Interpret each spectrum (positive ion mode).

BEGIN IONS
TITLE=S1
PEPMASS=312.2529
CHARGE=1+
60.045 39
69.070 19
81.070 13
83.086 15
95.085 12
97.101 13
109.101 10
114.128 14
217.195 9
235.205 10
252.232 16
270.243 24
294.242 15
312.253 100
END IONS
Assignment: Ion formula C18H34NO3+; adduct and structure open. Estimated probability 0.99. Retention time: 6.5 min.
Peak formulas, by exact mass: 60.045: C2H6NO+ | 69.070: C5H9+ | 81.070: C6H9+ | 83.086: C6H11+ | 95.085: C7H11+ | 97.101: C7H13+ | 109.101: C8H13+ | 114.128: C7H16N+ | 217.195: C16H25+ (loss of C2H9NO3) | 235.205: C16H27O+ (loss of C2H7NO2) | 252.232: C16H30NO+ (loss of C2H4O2) | 270.243: C16H32NO2+ (loss of C2H2O) | 294.242: C18H32NO2+ (loss of H2O) | 312.253: C18H34NO3+ (precursor)

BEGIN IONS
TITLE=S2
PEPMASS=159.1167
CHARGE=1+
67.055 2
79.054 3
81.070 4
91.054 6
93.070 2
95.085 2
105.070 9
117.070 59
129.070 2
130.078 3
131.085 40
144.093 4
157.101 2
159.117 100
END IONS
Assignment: Ion formula C12H15+; adduct and structure open. Estimated probability 1.00. Retention time: 6.6 min.
Peak formulas, by exact mass: 67.055: C5H7+ (loss of C7H8) | 79.054: C6H7+ (loss of C6H8) | 81.070: C6H9+ (loss of C6H6) | 91.054: C7H7+ (loss of C5H8) | 105.070: C8H9+ (loss of C4H6) | 117.070: C9H9+ (loss of C3H6) | 131.085: C10H11+ (loss of C2H4) | 159.117: C12H15+ (precursor)

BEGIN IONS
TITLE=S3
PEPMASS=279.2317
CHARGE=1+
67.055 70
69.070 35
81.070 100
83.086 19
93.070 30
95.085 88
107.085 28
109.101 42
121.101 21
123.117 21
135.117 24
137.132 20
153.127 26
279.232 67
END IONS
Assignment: Ion formula C18H31O2+; adduct and structure open. Estimated probability 1.00. Retention time: 6.9 min.
Peak formulas, by exact mass: 67.055: C5H7+ | 69.070: C5H9+ | 81.070: C6H9+ | 83.086: C6H11+ | 93.070: C7H9+ | 95.085: C7H11+ | 107.085: C8H11+ | 109.101: C8H13+ | 123.117: C9H15+ | 135.117: C10H15+ | 137.132: C10H17+ | 153.127: C10H17O+ | 279.232: C18H31O2+ (precursor)

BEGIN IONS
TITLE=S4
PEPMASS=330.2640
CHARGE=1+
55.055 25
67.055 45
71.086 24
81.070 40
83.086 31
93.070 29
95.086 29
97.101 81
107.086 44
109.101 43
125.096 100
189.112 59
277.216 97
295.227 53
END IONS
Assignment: Ion formula C18H36NO4+; adduct and structure open. Likely class: Fatty Acyls. Estimated probability 1.00. Retention time: 6.6 min.
Peak formulas, by exact mass: 55.055: C4H7+ | 67.055: C5H7+ | 71.086: C5H11+ | 81.070: C6H9+ | 83.086: C6H11+ | 93.070: C7H9+ | 95.086: C7H11+ | 97.101: C7H13+ | 107.086: C8H11+ | 109.101: C8H13+ | 125.096: C8H13O+ | 189.112: C9H17O4+ | 277.216: C18H29O2+ (loss of 2 H2O + NH3) | 295.227: C18H31O3+ (loss of H2O + NH3)

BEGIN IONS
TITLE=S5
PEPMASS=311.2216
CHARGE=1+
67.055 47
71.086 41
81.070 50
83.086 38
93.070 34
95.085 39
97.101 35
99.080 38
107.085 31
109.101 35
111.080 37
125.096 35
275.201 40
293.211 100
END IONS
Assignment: Ion formula C18H31O4+; adduct and structure open. Estimated probability 1.00. Retention time: 7.0 min.
Peak formulas, by exact mass: 67.055: C5H7+ | 71.086: C5H11+ | 81.070: C6H9+ | 83.086: C6H11+ | 93.070: C7H9+ | 95.085: C7H11+ | 97.101: C7H13+ | 99.080: C6H11O+ | 107.085: C8H11+ | 109.101: C8H13+ | 111.080: C7H11O+ | 125.096: C8H13O+ | 275.201: C18H27O2+ (loss of 2 H2O) | 293.211: C18H29O3+ (loss of H2O)

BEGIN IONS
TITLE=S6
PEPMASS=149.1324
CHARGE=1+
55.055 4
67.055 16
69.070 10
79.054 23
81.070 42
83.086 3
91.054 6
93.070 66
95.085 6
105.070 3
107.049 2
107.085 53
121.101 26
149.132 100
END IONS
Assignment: Ion formula C11H17+; adduct and structure open. May be an in-source fragment. Estimated probability 1.00. Retention time: 7.0 min.
Peak formulas, by exact mass: 55.055: C4H7+ (loss of C7H10) | 67.055: C5H7+ (loss of C6H10) | 69.070: C5H9+ (loss of C6H8) | 79.054: C6H7+ (loss of C5H10) | 81.070: C6H9+ (loss of C5H8) | 83.086: C6H11+ (loss of C5H6) | 91.054: C7H7+ (loss of C4H10) | 93.070: C7H9+ (loss of C4H8) | 95.085: C7H11+ (loss of C4H6) | 105.070: C8H9+ (loss of C3H8) | 107.085: C8H11+ (loss of C3H6) | 149.132: C11H17+ (precursor)

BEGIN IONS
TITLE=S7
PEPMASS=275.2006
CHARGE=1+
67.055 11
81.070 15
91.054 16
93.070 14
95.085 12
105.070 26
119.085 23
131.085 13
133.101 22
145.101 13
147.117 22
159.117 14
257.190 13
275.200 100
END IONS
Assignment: Ion formula C18H27O2+; adduct and structure open. Likely class: Fatty Acyls. May be an in-source fragment. Estimated probability 1.00. Retention time: 6.7 min.
Peak formulas, by exact mass: 67.055: C5H7+ | 81.070: C6H9+ | 91.054: C7H7+ | 93.070: C7H9+ | 95.085: C7H11+ | 105.070: C8H9+ | 119.085: C9H11+ | 131.085: C10H11+ | 145.101: C11H13+ | 147.117: C11H15+ | 159.117: C12H15+ | 257.190: C18H25O+ (loss of H2O) | 275.200: C18H27O2+ (precursor)

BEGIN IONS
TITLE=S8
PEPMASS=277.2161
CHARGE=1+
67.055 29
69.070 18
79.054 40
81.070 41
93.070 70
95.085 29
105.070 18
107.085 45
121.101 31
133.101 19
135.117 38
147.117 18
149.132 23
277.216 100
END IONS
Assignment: Ion formula C18H29O2+; adduct and structure open. May be an in-source fragment. Estimated probability 1.00. Retention time: 6.9 min.
Peak formulas, by exact mass: 67.055: C5H7+ | 69.070: C5H9+ | 79.054: C6H7+ | 81.070: C6H9+ | 93.070: C7H9+ | 95.085: C7H11+ | 105.070: C8H9+ | 107.085: C8H11+ | 135.117: C10H15+ | 147.117: C11H15+ | 149.132: C11H17+ | 277.216: C18H29O2+ (precursor)

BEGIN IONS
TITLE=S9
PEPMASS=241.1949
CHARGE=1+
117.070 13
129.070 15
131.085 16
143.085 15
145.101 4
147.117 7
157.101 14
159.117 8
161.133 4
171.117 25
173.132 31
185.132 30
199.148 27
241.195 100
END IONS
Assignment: Ion formula C18H25+; adduct and structure open. Estimated probability 0.99. Retention time: 6.5 min.
Peak formulas, by exact mass: 117.070: C9H9+ | 129.070: C10H9+ | 131.085: C10H11+ | 143.085: C11H11+ (loss of C7H14) | 145.101: C11H13+ (loss of C7H12) | 147.117: C11H15+ (loss of C7H10) | 157.101: C12H13+ (loss of C6H12) | 159.117: C12H15+ (loss of C6H10) | 161.133: C12H17+ (loss of C6H8) | 171.117: C13H15+ (loss of C5H10) | 173.132: C13H17+ (loss of C5H8) | 185.132: C14H17+ (loss of C4H8) | 199.148: C15H19+ (loss of C3H6) | 241.195: C18H25+ (precursor)

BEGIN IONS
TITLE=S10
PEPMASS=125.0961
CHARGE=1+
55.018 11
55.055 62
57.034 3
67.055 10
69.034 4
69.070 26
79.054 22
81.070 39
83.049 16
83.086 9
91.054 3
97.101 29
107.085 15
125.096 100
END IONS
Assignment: Ion formula C8H13O+; adduct and structure open. Estimated probability 1.00. Retention time: 6.7 min.
Peak formulas, by exact mass: 55.018: C3H3O+ (loss of C5H10) | 55.055: C4H7+ (loss of C4H6O) | 57.034: C3H5O+ (loss of C5H8) | 67.055: C5H7+ (loss of C3H6O) | 69.034: C4H5O+ (loss of C4H8) | 69.070: C5H9+ (loss of C3H4O) | 79.054: C6H7+ (loss of C2H6O) | 81.070: C6H9+ (loss of C2H4O) | 83.049: C5H7O+ (loss of C3H6) | 83.086: C6H11+ (loss of C2H2O) | 91.054: C7H7+ (loss of CH6O) | 97.101: C7H13+ (loss of CO) | 107.085: C8H11+ (loss of H2O) | 125.096: C8H13O+ (precursor)

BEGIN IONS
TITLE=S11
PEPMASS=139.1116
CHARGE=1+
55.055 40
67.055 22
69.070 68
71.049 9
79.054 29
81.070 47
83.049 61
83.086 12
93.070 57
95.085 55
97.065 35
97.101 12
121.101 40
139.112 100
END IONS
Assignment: Ion formula C9H15O+; adduct and structure open. Estimated probability 1.00. Retention time: 7.0 min.
Peak formulas, by exact mass: 55.055: C4H7+ (loss of C5H8O) | 67.055: C5H7+ (loss of C4H8O) | 69.070: C5H9+ (loss of C4H6O) | 71.049: C4H7O+ (loss of C5H8) | 79.054: C6H7+ (loss of C3H8O) | 81.070: C6H9+ (loss of C3H6O) | 83.049: C5H7O+ (loss of C4H8) | 83.086: C6H11+ (loss of C3H4O) | 93.070: C7H9+ (loss of C2H6O) | 95.085: C7H11+ (loss of C2H4O) | 97.065: C6H9O+ (loss of C3H6) | 97.101: C7H13+ (loss of C2H2O) | 139.112: C9H15O+ (precursor)

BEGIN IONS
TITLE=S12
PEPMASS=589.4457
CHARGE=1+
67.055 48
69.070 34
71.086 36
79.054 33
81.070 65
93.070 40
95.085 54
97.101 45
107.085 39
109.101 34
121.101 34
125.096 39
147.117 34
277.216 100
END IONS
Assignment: Ion formula C36H61O6+; adduct and structure open. Estimated probability 0.99. Retention time: 6.7 min.
Peak formulas, by exact mass: 67.055: C5H7+ | 69.070: C5H9+ | 71.086: C5H11+ | 79.054: C6H7+ | 81.070: C6H9+ | 93.070: C7H9+ | 95.085: C7H11+ | 97.101: C7H13+ | 107.085: C8H11+ | 109.101: C8H13+ | 125.096: C8H13O+ | 147.117: C11H15+ | 277.216: C18H29O2+

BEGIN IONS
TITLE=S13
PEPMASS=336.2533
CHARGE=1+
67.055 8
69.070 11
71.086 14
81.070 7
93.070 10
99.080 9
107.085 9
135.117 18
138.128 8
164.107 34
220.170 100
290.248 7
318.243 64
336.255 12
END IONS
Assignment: C20H34NO3+; most likely C20H33NO3 as [M+H]+. No structure assigned. Estimated probability 0.99. Retention time: 6.7 min.
Possible structures for C20H33NO3 [M+H]+ (probability): CCCCCc1ccc(C(=O)CCCCCCCCCC(=O)O)[nH]1 (in silico) (12%) | other (88%)
Peak formulas, by exact mass: 67.055: C5H7+ | 69.070: C5H9+ | 71.086: C5H11+ | 81.070: C6H9+ | 93.070: C7H9+ | 99.080: C6H11O+ | 107.085: C8H11+ | 135.117: C10H15+ | 138.128: C9H16N+ | 164.107: C10H14NO+ | 220.170: C14H22NO+ | 290.248: C19H32NO+ (loss of CH2O2) | 318.243: C20H32NO2+ (loss of H2O) | 336.255: C20H34NO3+ (precursor)

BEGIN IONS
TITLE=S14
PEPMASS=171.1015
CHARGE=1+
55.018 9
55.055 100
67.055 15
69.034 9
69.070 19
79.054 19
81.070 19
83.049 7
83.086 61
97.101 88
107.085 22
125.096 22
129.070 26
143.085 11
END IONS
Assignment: Ion formula C9H15O3+; adduct and structure open. Likely class: Lactones. Estimated probability 1.00. Retention time: 6.6 min.
Peak formulas, by exact mass: 55.018: C3H3O+ | 55.055: C4H7+ | 67.055: C5H7+ | 69.034: C4H5O+ | 69.070: C5H9+ | 79.054: C6H7+ (loss of C3H8O3) | 81.070: C6H9+ (loss of C3H6O3) | 83.049: C5H7O+ (loss of C4H8O2) | 83.086: C6H11+ (loss of C3H4O3) | 97.101: C7H13+ (loss of C2H2O3) | 107.085: C8H11+ (loss of CH2O2 + H2O) | 125.096: C8H13O+ (loss of CH2O2)

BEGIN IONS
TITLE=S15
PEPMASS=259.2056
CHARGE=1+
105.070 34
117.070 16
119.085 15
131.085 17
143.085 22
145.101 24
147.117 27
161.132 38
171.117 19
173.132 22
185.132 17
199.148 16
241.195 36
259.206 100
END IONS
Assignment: Ion formula C18H27O+; adduct and structure open. Estimated probability 1.00. Retention time: 6.9 min.
Peak formulas, by exact mass: 105.070: C8H9+ | 117.070: C9H9+ | 119.085: C9H11+ | 131.085: C10H11+ | 143.085: C11H11+ | 145.101: C11H13+ | 147.117: C11H15+ | 161.132: C12H17+ (loss of C6H10O) | 171.117: C13H15+ (loss of C5H12O) | 173.132: C13H17+ (loss of C5H10O) | 185.132: C14H17+ (loss of C4H10O) | 199.148: C15H19+ (loss of C3H8O) | 241.195: C18H25+ (loss of H2O) | 259.206: C18H27O+ (precursor)

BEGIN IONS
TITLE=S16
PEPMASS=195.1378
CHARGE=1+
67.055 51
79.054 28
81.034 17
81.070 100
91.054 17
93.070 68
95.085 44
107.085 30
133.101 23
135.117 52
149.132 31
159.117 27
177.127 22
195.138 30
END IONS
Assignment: Ion formula C12H19O2+; adduct and structure open. Estimated probability 1.00. Retention time: 6.9 min.
Peak formulas, by exact mass: 67.055: C5H7+ | 79.054: C6H7+ | 81.034: C5H5O+ | 81.070: C6H9+ | 91.054: C7H7+ | 93.070: C7H9+ | 95.085: C7H11+ | 107.085: C8H11+ (loss of C4H8O2) | 135.117: C10H15+ (loss of C2H4O2) | 149.132: C11H17+ (loss of CH2O2) | 159.117: C12H15+ (loss of 2 H2O) | 177.127: C12H17O+ (loss of H2O) | 195.138: C12H19O2+ (precursor)

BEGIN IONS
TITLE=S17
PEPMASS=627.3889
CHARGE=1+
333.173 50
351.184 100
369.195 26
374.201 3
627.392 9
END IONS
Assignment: No confident match or formula. Retention time: 6.6 min.

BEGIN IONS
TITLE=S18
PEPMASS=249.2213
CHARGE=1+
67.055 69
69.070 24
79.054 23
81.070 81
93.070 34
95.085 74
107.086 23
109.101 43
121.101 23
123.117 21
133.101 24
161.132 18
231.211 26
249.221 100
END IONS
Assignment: Ion formula C17H29O+; adduct and structure open. Estimated probability 1.00. Retention time: 6.9 min.
Peak formulas, by exact mass: 67.055: C5H7+ | 69.070: C5H9+ | 79.054: C6H7+ | 81.070: C6H9+ | 93.070: C7H9+ | 95.085: C7H11+ | 107.086: C8H11+ | 109.101: C8H13+ | 123.117: C9H15+ | 161.132: C12H17+ (loss of C5H12O) | 231.211: C17H27+ (loss of H2O) | 249.221: C17H29O+ (precursor)

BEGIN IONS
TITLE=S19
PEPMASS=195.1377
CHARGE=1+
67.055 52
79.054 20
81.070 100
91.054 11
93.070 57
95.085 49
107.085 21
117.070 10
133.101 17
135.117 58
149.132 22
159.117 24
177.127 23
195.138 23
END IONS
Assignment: Ion formula C12H19O2+; adduct and structure open. Estimated probability 1.00. Retention time: 6.5 min.
Peak formulas, by exact mass: 67.055: C5H7+ | 79.054: C6H7+ | 81.070: C6H9+ | 91.054: C7H7+ | 93.070: C7H9+ | 95.085: C7H11+ | 107.085: C8H11+ (loss of C4H8O2) | 117.070: C9H9+ (loss of C3H10O2) | 135.117: C10H15+ (loss of C2H4O2) | 149.132: C11H17+ (loss of CH2O2) | 159.117: C12H15+ (loss of 2 H2O) | 177.127: C12H17O+ (loss of H2O) | 195.138: C12H19O2+ (precursor)

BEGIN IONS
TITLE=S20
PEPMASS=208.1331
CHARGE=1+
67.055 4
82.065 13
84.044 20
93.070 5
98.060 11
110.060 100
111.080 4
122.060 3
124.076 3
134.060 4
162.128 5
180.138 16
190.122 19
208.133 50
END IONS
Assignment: Ion formula C12H18NO2+; adduct and structure open. Estimated probability 1.00. Retention time: 6.8 min.
Peak formulas, by exact mass: 67.055: C5H7+ | 82.065: C5H8N+ | 84.044: C4H6NO+ | 93.070: C7H9+ | 98.060: C5H8NO+ | 110.060: C6H8NO+ (loss of C6H10O) | 162.128: C11H16N+ (loss of CH2O2) | 180.138: C11H18NO+ (loss of CO) | 190.122: C12H16NO+ (loss of H2O) | 208.133: C12H18NO2+ (precursor)

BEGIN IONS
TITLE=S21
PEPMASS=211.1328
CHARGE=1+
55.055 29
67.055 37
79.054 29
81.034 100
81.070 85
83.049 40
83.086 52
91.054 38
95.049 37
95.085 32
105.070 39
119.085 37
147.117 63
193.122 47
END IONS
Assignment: Ion formula C12H19O3+; adduct and structure open. Estimated probability 1.00. Retention time: 6.7 min.
Peak formulas, by exact mass: 55.055: C4H7+ | 67.055: C5H7+ | 79.054: C6H7+ | 81.034: C5H5O+ | 81.070: C6H9+ | 83.049: C5H7O+ | 83.086: C6H11+ | 91.054: C7H7+ | 95.049: C6H7O+ | 95.085: C7H11+ | 105.070: C8H9+ | 119.085: C9H11+ (loss of C3H8O3) | 147.117: C11H15+ (loss of CH2O2 + H2O) | 193.122: C12H17O2+ (loss of H2O)

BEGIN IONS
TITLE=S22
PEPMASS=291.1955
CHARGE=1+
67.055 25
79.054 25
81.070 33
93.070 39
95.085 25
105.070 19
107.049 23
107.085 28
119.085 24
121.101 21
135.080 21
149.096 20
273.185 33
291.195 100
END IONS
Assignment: Level 3: related to FA 18:4, with +O -H2 (+13.9793 Da). (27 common, 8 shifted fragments) That gives C18H26O3 ([M+H]+). Reads as CH2 oxidized to a carbonyl. Treat the relationship as a lead only. Retention time: 6.8 min.
Peak formulas, by exact mass: 67.055: C5H7+ | 79.054: C6H7+ | 81.070: C6H9+ | 93.070: C7H9+ | 95.085: C7H11+ | 105.070: C8H9+ | 107.049: C7H7O+ | 107.085: C8H11+ | 119.085: C9H11+ | 135.080: C9H11O+ | 149.096: C10H13O+ | 273.185: C18H25O2+ (loss of H2O) | 291.195: C18H27O3+ (precursor)

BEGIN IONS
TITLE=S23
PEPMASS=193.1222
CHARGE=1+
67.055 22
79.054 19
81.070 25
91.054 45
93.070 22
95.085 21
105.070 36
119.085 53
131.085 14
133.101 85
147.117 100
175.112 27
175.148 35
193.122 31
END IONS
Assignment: Ion formula C12H17O2+; adduct and structure open. Estimated probability 1.00. Retention time: 6.6 min.
Peak formulas, by exact mass: 67.055: C5H7+ | 79.054: C6H7+ | 81.070: C6H9+ | 91.054: C7H7+ | 93.070: C7H9+ | 95.085: C7H11+ (loss of C5H6O2) | 105.070: C8H9+ (loss of C4H8O2) | 119.085: C9H11+ (loss of C3H6O2) | 131.085: C10H11+ (loss of C2H6O2) | 147.117: C11H15+ (loss of CH2O2) | 175.112: C12H15O+ (loss of H2O) | 193.122: C12H17O2+ (precursor)

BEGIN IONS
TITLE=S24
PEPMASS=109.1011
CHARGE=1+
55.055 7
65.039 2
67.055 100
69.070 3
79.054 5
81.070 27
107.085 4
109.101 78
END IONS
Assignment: Ion formula C8H13+; adduct and structure open. May be an in-source fragment. Estimated probability 1.00. Retention time: 6.8 min.
Peak formulas, by exact mass: 55.055: C4H7+ (loss of C4H6) | 67.055: C5H7+ (loss of C3H6) | 79.054: C6H7+ (loss of C2H6) | 81.070: C6H9+ (loss of C2H4) | 109.101: C8H13+ (precursor)

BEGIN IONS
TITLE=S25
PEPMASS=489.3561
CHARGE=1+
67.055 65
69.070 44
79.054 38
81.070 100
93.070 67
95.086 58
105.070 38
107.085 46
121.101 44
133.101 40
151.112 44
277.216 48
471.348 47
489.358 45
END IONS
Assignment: Ion formula C30H49O5+; adduct and structure open. Estimated probability 0.99. Retention time: 6.9 min.
Peak formulas, by exact mass: 67.055: C5H7+ | 69.070: C5H9+ | 79.054: C6H7+ | 81.070: C6H9+ | 93.070: C7H9+ | 95.086: C7H11+ | 105.070: C8H9+ | 107.085: C8H11+ | 151.112: C10H15O+ | 277.216: C18H29O2+ | 489.358: C30H49O5+ (precursor)

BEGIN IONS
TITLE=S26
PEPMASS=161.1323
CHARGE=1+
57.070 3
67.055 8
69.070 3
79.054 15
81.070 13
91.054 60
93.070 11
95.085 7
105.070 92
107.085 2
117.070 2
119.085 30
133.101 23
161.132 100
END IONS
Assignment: Ion formula C12H17+; adduct and structure open. Estimated probability 0.99. Retention time: 6.6 min.
Peak formulas, by exact mass: 67.055: C5H7+ (loss of C7H10) | 79.054: C6H7+ (loss of C6H10) | 81.070: C6H9+ (loss of C6H8) | 91.054: C7H7+ (loss of C5H10) | 93.070: C7H9+ (loss of C5H8) | 95.085: C7H11+ (loss of C5H6) | 105.070: C8H9+ (loss of C4H8) | 119.085: C9H11+ (loss of C3H6) | 161.132: C12H17+ (precursor)

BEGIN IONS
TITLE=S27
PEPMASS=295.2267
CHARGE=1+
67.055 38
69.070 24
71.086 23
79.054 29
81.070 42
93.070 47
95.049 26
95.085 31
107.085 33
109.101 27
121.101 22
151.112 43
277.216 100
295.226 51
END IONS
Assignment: Ion formula C18H31O3+; adduct and structure open. Likely class: Fatty Acyls. May be an in-source fragment. Estimated probability 1.00. Retention time: 6.8 min.
Peak formulas, by exact mass: 67.055: C5H7+ | 69.070: C5H9+ | 71.086: C5H11+ | 79.054: C6H7+ | 81.070: C6H9+ | 93.070: C7H9+ | 95.049: C6H7O+ | 95.085: C7H11+ | 107.085: C8H11+ | 109.101: C8H13+ | 151.112: C10H15O+ | 277.216: C18H29O2+ (loss of H2O) | 295.226: C18H31O3+ (precursor)

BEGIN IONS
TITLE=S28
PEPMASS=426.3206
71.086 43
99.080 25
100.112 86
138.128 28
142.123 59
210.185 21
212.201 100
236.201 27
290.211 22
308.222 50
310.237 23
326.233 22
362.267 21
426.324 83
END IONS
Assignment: Unassigned. Retention time: 6.7 min.

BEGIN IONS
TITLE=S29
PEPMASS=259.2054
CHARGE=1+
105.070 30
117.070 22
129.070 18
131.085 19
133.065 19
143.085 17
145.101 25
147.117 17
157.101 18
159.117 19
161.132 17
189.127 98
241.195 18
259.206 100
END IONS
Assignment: Ion formula C18H27O+; adduct and structure open. Estimated probability 1.00. Retention time: 6.5 min.
Peak formulas, by exact mass: 105.070: C8H9+ | 117.070: C9H9+ | 129.070: C10H9+ | 131.085: C10H11+ | 133.065: C9H9O+ | 143.085: C11H11+ | 145.101: C11H13+ | 147.117: C11H15+ | 157.101: C12H13+ | 159.117: C12H15+ | 161.132: C12H17+ (loss of C6H10O) | 189.127: C13H17O+ (loss of C5H10) | 241.195: C18H25+ (loss of H2O) | 259.206: C18H27O+ (precursor)

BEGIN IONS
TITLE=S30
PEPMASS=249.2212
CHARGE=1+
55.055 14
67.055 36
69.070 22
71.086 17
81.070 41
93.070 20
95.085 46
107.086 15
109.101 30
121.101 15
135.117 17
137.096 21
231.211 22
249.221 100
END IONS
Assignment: Ion formula C17H29O+; adduct and structure open. Estimated probability 1.00. Retention time: 6.5 min.
Peak formulas, by exact mass: 55.055: C4H7+ | 67.055: C5H7+ | 69.070: C5H9+ | 71.086: C5H11+ | 81.070: C6H9+ | 93.070: C7H9+ | 95.085: C7H11+ | 107.086: C8H11+ | 109.101: C8H13+ | 135.117: C10H15+ | 137.096: C9H13O+ | 231.211: C17H27+ (loss of H2O) | 249.221: C17H29O+ (precursor)

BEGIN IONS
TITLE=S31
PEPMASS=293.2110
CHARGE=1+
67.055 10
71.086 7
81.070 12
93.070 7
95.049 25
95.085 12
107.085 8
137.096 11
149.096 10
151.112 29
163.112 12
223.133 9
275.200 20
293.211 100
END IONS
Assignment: Ion formula C18H29O3+; adduct and structure open. Estimated probability 1.00. Retention time: 6.8 min.
Peak formulas, by exact mass: 67.055: C5H7+ | 71.086: C5H11+ | 81.070: C6H9+ | 93.070: C7H9+ | 95.049: C6H7O+ | 95.085: C7H11+ | 107.085: C8H11+ | 137.096: C9H13O+ | 149.096: C10H13O+ | 151.112: C10H15O+ | 163.112: C11H15O+ | 223.133: C13H19O3+ (loss of C5H10) | 275.200: C18H27O2+ (loss of H2O) | 293.211: C18H29O3+ (precursor)

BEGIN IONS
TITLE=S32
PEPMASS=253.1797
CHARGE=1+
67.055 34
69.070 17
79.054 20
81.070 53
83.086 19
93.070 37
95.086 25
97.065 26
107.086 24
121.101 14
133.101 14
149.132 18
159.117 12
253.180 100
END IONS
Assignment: Ion formula C15H25O3+; adduct and structure open. Estimated probability 1.00. Retention time: 6.7 min.
Peak formulas, by exact mass: 67.055: C5H7+ | 69.070: C5H9+ | 79.054: C6H7+ | 81.070: C6H9+ | 83.086: C6H11+ | 93.070: C7H9+ | 95.086: C7H11+ | 97.065: C6H9O+ | 107.086: C8H11+ | 149.132: C11H17+ | 159.117: C12H15+ (loss of C3H10O3) | 253.180: C15H25O3+ (precursor)

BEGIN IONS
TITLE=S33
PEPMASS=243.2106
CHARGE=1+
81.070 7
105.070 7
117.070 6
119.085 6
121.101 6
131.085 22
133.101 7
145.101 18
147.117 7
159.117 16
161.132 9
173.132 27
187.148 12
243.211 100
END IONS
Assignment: Ion formula C18H27+; adduct and structure open. Estimated probability 1.00. Retention time: 6.8 min.
Peak formulas, by exact mass: 81.070: C6H9+ | 105.070: C8H9+ | 117.070: C9H9+ | 119.085: C9H11+ | 131.085: C10H11+ | 145.101: C11H13+ (loss of C7H14) | 147.117: C11H15+ (loss of C7H12) | 159.117: C12H15+ (loss of C6H12) | 161.132: C12H17+ (loss of C6H10) | 173.132: C13H17+ (loss of C5H10) | 187.148: C14H19+ (loss of C4H8) | 243.211: C18H27+ (precursor)

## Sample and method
Source given for the study: environmental samples
MS platform: Q Exactive
Sample: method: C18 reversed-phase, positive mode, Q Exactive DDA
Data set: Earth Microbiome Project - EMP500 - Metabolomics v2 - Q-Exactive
